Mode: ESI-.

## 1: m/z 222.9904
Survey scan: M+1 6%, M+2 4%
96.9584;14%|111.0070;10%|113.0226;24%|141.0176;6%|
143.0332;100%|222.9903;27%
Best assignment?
Ion formula probably C6H7O7S-. Estimated probability 0.64. Eluted at 74 s. Collision energy 30.
Assigned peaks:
- 222.9903 C6H7O7S- precursor
- 143.0332 C6H7O4- loss of SO3
- 141.0176 C6H5O4- loss of H2O3S
- 113.0226 C5H5O3-
- 111.0070 C5H3O3-
- 96.9584 HO4S-

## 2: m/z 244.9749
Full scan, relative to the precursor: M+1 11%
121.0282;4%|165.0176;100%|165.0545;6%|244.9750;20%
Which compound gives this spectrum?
C8H5O7S-; most likely C8H6O7S as [M-H]-. No structure assigned. Estimated probability 1.00. Eluted at 67 s. Collision energy 30.
Assigned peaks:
- 244.9750 C8H5O7S- precursor
- 165.0176 C8H5O4- loss of SO3
Structure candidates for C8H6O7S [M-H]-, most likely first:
- 3-sulfooxycarbonylbenzoic acid, O=C(O)c1cccc(C(=O)OS(=O)(=O)O)c1 (6%)
- O=Cc1cc(OS(=O)(=O)O)cc(C(=O)O)c1 (in silico) (4%)
- 4-sulfooxycarbonylbenzoic acid, O=C(O)c1ccc(C(=O)OS(=O)(=O)O)cc1 (3%)
- O=Cc1ccc(OS(=O)(=O)O)c(C(=O)O)c1 (in silico) (3%)
- other (84%)

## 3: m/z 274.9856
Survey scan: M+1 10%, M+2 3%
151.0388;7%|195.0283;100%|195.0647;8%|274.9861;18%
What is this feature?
C9H7O8S-; most likely C9H8O8S as [M-H]-. No structure assigned. Estimated probability 1.00. Eluted at 70 s. Collision energy 30.
Assigned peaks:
- 274.9861 C9H7O8S- precursor
- 195.0283 C9H7O5- loss of SO3
- 151.0388 C8H7O3-
Structure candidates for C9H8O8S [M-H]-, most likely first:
- 3-[4-hydroxy-3-(sulfooxy)phenyl]-2-oxopropanoic acid, O=C(O)C(=O)Cc1ccc(O)c(OS(=O)(=O)O)c1 (13%)
- 3-(4,5-dihydroxy-2-sulfooxyphenyl)prop-2-enoic acid, O=C(O)C=Cc1cc(O)c(O)cc1OS(=O)(=O)O (3%)
- other (84%)

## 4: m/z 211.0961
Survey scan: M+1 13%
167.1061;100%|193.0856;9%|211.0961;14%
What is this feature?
Ion formula probably C11H15O4-. Estimated probability 0.63. Eluted at 73 s. Collision energy 30.
Assigned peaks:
- 211.0961 C11H15O4- precursor
- 193.0856 C11H13O3- loss of H2O
- 167.1061 C10H15O2- loss of CO2
Structure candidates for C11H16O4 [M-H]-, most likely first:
- Methylenolactocin, C=C1C(=O)OC(CCCCC)C1C(=O)O (16%)
- 4-pentyl-3,3a,4,6a-tetrahydrofuro[2,3-c]furan-2,6-dione, CCCCCC1OC(=O)C2OC(=O)CC12 (7%)
- other (77%)

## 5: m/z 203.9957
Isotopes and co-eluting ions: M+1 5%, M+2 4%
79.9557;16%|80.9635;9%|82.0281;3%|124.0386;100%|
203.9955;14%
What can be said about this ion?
C6H6NO5S-; most likely C6H7NO5S as [M-H]-. No structure assigned. Likely class: Organic sulfuric acids and derivatives. Estimated probability 1.00. Eluted at 71 s. Collision energy 30.
Assigned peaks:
- 203.9955 C6H6NO5S- precursor
- 124.0386 C6H6NO2- loss of SO3
- 80.9635 HO3S-
Structure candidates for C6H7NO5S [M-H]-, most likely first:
- (3-amino-5-hydroxyphenyl) hydrogen sulfate, Nc1cc(O)cc(OS(=O)(=O)O)c1 (10%)
- other (90%)

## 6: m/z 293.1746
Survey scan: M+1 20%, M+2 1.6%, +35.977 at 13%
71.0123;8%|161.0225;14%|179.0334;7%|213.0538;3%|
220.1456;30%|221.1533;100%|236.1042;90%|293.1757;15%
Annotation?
Composition C17H25O4-; not identified further. Estimated probability 1.00. Eluted at 71 s. Collision energy 30.
Assigned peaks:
- 293.1757 C17H25O4- precursor
- 236.1042 C13H16O4-•
- 221.1533 C14H21O2- loss of C3H4O2
- 220.1456 C14H20O2-•
- 179.0334 C9H7O4-
- 161.0225 C9H5O3-
- 71.0123 C3H3O2-

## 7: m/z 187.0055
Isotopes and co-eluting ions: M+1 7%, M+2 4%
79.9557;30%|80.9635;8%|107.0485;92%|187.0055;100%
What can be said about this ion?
C7H7O4S-; most likely C7H8O4S as [M-H]-. No structure assigned. Estimated probability 1.00. Eluted at 65 s. Collision energy 30.
Assigned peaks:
- 187.0055 C7H7O4S- precursor
- 107.0485 C7H7O- loss of SO3
- 80.9635 HO3S-
Structure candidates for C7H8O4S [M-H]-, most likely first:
- p-Cresol sulfate, Cc1ccc(OS(=O)(=O)O)cc1 (37%)
- o-cresol sulfate, Cc1ccccc1OS(=O)(=O)O (5%)
- other (58%)

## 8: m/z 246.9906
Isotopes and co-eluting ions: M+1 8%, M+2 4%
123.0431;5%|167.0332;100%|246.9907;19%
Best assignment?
C8H7O7S-; most likely C8H8O7S as [M-H]-. No structure assigned. Estimated probability 0.99. Eluted at 77 s. Collision energy 30.
Assigned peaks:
- 246.9907 C8H7O7S- precursor
- 167.0332 C8H7O4- loss of SO3
- 123.0431 C7H7O2-
Structure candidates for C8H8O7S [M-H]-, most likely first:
- 2-[4-hydroxy-3-(sulfooxy)phenyl]acetic acid, O=C(O)Cc1ccc(O)c(OS(=O)(=O)O)c1 (12%)
- vanillic acid sulfateacid lactone, COc1cc(C(=O)O)ccc1OS(=O)(=O)O (7%)
- 4-methoxy-3-(sulfooxy)benzoic acid, COc1ccc(C(=O)O)cc1OS(=O)(=O)O (5%)
- other (76%)

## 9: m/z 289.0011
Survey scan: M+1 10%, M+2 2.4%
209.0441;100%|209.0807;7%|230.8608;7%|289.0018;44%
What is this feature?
C10H9O8S-; most likely C10H10O8S as [M-H]-. No structure assigned. Estimated probability 0.99. Eluted at 68 s. Collision energy 30.
Assigned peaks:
- 289.0018 C10H9O8S- precursor
- 209.0441 C10H9O5- loss of SO3

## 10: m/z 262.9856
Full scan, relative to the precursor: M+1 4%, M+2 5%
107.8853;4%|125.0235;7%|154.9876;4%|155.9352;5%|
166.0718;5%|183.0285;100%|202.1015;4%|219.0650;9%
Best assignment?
Composition C8H7O8S-; not identified further. Estimated probability 0.98. Eluted at 78 s. Collision energy 30.
Assigned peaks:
- 183.0285 C8H7O5- loss of SO3
- 125.0235 C6H5O3-
Structure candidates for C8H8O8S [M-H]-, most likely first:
- Methylgallic O-sulfate, COc1c(O)cc(C(=O)O)cc1OS(=O)(=O)O (12%)
- other (88%)

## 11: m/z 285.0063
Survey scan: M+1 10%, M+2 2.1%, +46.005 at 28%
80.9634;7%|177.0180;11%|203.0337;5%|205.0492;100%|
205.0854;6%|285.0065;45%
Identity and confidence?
C11H9O7S-; most likely C11H10O7S as [M-H]-. No structure assigned. Estimated probability 0.98. Eluted at 75 s. Collision energy 30.
Assigned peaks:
- 285.0065 C11H9O7S- precursor
- 205.0492 C11H9O4- loss of SO3
- 203.0337 C11H7O4- loss of H2O3S
- 177.0180 C9H5O4-
- 80.9634 HO3S-

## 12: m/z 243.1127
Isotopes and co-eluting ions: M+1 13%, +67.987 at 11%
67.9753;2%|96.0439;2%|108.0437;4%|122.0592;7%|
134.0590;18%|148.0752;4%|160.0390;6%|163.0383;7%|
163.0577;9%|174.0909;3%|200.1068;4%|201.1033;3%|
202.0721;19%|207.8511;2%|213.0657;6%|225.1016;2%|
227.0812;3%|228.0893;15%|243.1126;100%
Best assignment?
Composition C14H15N2O2-; not identified further. Estimated probability 0.99. Eluted at 67 s. Collision energy 30.
Assigned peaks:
- 243.1126 C14H15N2O2- precursor
- 228.0893 C13H12N2O2-•
- 227.0812 C13H11N2O2- loss of CH4
- 225.1016 C14H13N2O- loss of H2O
- 213.0657 C12H9N2O2- loss of C2H6
- 202.0721 C11H10N2O2-•
- 200.1068 C13H14NO- loss of HNCO
- 174.0909 C11H12NO- loss of C3H3NO
- 160.0390 C9H6NO2- loss of C5H9N
- 148.0752 C9H10NO- loss of C5H5NO
- 134.0590 C8H8NO-
- 122.0592 C7H8NO-
- 108.0437 C6H6NO-
- 96.0439 C5H6NO-

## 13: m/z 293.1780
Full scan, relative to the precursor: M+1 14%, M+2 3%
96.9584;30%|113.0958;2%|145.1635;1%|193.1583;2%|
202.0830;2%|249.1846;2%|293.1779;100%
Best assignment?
C14H29O4S-; most likely C14H30O4S as [M-H]-. No structure assigned. Estimated probability 0.97. Eluted at 66 s. Collision energy 30.
Assigned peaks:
- 293.1779 C14H29O4S- precursor
- 193.1583 C13H21O-
- 113.0958 C7H13O-
- 96.9584 HO4S-
Structure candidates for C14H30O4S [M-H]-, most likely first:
- sodium-tetradecyl-sulfate, CCCCC(CC)CCC(CC(C)C)OS(=O)(=O)O (43%)
- Myristyl sulfate, CCCCCCCCCCCCCCOS(=O)(=O)O (31%)
- other (26%)

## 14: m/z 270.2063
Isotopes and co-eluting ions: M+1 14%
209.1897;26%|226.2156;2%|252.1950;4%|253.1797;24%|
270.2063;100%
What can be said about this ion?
C15H28NO3-; most likely C15H29NO3 as [M-H]-. No structure assigned. Likely class: Fatty Acyls. Estimated probability 0.99. Eluted at 80 s. Collision energy 30.
Assigned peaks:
- 270.2063 C15H28NO3- precursor
- 252.1950 C15H26NO2- loss of H2O
- 226.2156 C14H28NO- loss of CO2
- 209.1897 C14H25O- loss of CH3NO2
Structure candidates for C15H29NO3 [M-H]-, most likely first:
- 15-amino-15-oxopentadecanoic acid, NC(=O)CCCCCCCCCCCCCC(=O)O (in silico) (20%)
- other (80%)

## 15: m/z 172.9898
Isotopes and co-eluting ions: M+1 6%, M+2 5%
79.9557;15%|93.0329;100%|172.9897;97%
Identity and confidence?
C6H6O4S, seen as [M-H]-; assigned to Phenylsulfate, O=S(=O)(O)Oc1ccccc1. Likely class: Organic sulfuric acids and derivatives. Estimated probability 0.91. Eluted at 66 s. Collision energy 30.
Assigned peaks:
- 172.9897 C6H5O4S- precursor
- 93.0329 C6H5O- loss of SO3
Structure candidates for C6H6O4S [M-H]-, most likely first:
- Phenylsulfate, O=S(=O)(O)Oc1ccccc1 (91%)
- other (9%)

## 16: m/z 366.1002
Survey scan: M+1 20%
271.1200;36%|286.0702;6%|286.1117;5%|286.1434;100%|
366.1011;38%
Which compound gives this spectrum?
C17H20NO6S-; most likely C17H21NO6S as [M-H]-. No structure assigned. Estimated probability 0.97. Eluted at 76 s. Collision energy 30.
Assigned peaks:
- 366.1011 C17H20NO6S- precursor
- 286.1434 C17H20NO3- loss of SO3
- 286.0702 C15H12NO5- loss of C2H8OS
- 271.1200 C16H17NO3-•

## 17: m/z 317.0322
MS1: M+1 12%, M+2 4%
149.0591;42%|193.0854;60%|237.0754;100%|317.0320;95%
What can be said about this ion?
C12H13O8S-; most likely C12H14O8S as [M-H]-. No structure assigned. Estimated probability 0.99. Eluted at 70 s. Collision energy 30.
Assigned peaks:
- 317.0320 C12H13O8S- precursor
- 237.0754 C12H13O5- loss of SO3
- 193.0854 C11H13O3-
- 149.0591 C9H9O2-

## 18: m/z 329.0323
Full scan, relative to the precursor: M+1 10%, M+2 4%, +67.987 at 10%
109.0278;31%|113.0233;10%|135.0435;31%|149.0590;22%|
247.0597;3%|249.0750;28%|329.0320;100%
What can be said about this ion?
C13H13O8S-; most likely C13H14O8S as [M-H]-. No structure assigned. Estimated probability 0.91. Eluted at 77 s. Collision energy 30.
Assigned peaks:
- 329.0320 C13H13O8S- precursor
- 249.0750 C13H13O5- loss of SO3
- 247.0597 C13H11O5- loss of H2O3S
- 149.0590 C9H9O2-
- 135.0435 C8H7O2-
- 113.0233 C5H5O3-
- 109.0278 C6H5O2-

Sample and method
Sample origin: Homo sapiens
MS platform: Thermo Q Exactive Plus Orbitrap
Study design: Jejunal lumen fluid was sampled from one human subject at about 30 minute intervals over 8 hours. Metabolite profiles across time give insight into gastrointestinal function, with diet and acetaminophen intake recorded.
Material: jejunum lumen supernatant
Time: time point 15
Method: HILIC, negative mode
This injection: factor: Time point 15
Study: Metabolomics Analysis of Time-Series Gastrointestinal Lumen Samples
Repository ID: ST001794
